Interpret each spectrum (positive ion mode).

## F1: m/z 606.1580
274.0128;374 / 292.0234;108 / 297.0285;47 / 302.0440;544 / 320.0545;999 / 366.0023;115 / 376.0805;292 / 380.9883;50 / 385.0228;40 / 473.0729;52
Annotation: No annotation. RT = 9.7 min

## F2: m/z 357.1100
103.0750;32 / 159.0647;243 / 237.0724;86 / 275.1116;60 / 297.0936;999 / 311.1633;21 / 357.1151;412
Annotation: Unassigned. RT = 9.2 min

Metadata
Source given for the study: environmental samples
MS platform: LTQ Orbitrap Elite
Study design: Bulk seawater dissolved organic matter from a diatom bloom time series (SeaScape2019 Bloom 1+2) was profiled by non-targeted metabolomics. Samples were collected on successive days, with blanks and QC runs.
Extract: solid phase extraction, PPL 200 mg
Material: bulk seawater dissolved organic matter
Study: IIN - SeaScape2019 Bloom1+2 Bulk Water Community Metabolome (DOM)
Tags: Exometabolome, DOM, non-targeted Metabolomics, Ocean Community Metabolome
Repository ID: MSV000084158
